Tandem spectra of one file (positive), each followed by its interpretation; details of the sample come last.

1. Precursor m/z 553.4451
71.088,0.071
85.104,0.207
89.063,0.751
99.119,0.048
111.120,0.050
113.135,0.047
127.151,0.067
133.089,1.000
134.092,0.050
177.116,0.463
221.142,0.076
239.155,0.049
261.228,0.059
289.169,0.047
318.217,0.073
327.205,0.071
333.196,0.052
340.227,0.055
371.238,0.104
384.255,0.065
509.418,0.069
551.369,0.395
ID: Composition C28H61N2O8+; not identified further. Another ion of the same compound would help confirm this. Confidence 0.91. It comes off at 439 s.

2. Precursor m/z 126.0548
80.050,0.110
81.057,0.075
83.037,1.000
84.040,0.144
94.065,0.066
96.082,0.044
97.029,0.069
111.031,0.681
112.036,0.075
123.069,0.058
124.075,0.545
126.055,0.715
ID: Likely formula C6H7NO2 ([M+H]+, ion C6H8NO2+). Confidence 0.97. It comes off at 22 s.

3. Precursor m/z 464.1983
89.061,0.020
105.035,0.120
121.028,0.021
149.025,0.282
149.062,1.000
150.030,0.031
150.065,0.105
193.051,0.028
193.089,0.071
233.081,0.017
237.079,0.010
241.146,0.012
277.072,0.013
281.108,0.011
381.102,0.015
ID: Likely formula C23H26O9 ([M+NH4]+, ion C23H30NO9+). Class: Benzene and substituted derivatives. Confidence 0.99. It comes off at 309 s.
Possible structures for C23H26O9 [M+NH4]+ (probability): 0.23 O=C(OCCOCCOC(=O)c1ccccc1C(=O)OCCOCCO)c1ccccc1 (in silico); 0.77 not listed

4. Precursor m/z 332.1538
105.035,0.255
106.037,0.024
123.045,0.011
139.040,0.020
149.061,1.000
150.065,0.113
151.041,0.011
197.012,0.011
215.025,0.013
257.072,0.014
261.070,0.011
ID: Diethylene glycol dibenzoate, O=C(OCCOCCOC(=O)c1ccccc1)c1ccccc1; C18H18O5, [M+NH4]+. No standard was run. Class: Benzene and substituted derivatives. Confidence 0.97. It comes off at 96 s.
Possible structures for C18H18O5 [M+NH4]+ (probability): 0.97 Diethylene glycol dibenzoate, O=C(OCCOCCOC(=O)c1ccccc1)c1ccccc1; 0.03 not listed

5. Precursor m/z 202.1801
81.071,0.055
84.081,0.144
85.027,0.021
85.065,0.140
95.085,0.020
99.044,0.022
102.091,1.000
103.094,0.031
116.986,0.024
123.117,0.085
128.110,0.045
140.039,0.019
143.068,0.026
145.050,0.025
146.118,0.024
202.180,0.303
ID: Level 2: 4-Hydroxy-1-(2-hydroxyethyl)-2,2,6,6-tetramethylpiperidine | C11H23NO2 | [M+H]+ | CC1(C)CC(O)CC(C)(C)N1CCO. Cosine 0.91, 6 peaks. It comes off at 20 s.

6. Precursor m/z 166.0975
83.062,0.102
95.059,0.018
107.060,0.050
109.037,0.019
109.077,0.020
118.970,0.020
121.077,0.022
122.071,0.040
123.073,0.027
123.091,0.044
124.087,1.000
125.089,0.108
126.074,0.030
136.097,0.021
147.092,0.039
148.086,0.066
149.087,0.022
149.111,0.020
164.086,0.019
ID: Likely formula C8H11N3O ([M+H]+, ion C8H12N3O+). Class: Organonitrogen compounds. Confidence 0.95. It comes off at 728 s.
Possible structures for C8H11N3O [M+H]+ (probability): 0.05 N-(4,6-dimethylpyrimidin-2-yl)acetamide, CC(=O)Nc1nc(C)cc(C)n1; 0.05 N-(2,5-dimethylpyrimidin-4-yl)acetamide, CC(=O)Nc1nc(C)ncc1C (in silico); 0.90 not listed

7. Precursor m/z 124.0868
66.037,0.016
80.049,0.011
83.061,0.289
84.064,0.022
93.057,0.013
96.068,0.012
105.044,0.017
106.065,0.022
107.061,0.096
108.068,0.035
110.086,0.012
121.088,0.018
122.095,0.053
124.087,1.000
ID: Composition C6H10N3+; not identified further. Class: Diazines. Confidence 1.00. It comes off at 731 s.

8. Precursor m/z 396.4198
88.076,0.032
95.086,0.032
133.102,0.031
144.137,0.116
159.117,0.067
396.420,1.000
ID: Likely formula C26H53NO ([M+H]+, ion C26H54NO+). Confidence 0.92. It comes off at 623 s.
Possible structures (probability): 0.47 N-octadecyloctanamide, CCCCCCCCCCCCCCCCCCNC(=O)CCCCCCC as [M+H]+; 0.04 4-butyl-4-octadecylmorpholin-4-ium, CCCCCCCCCCCCCCCCCC[N+]1(CCCC)CCOCC1 as [M]+; 0.49 not listed

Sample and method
Organism: Homo sapiens
Acquired on: maXis
Preparation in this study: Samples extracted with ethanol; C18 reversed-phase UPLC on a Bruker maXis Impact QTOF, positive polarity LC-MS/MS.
Method: C18 RP-UPLC maXis Impact positive mode
Material: feces
Clinical group: healthy late preterm infant
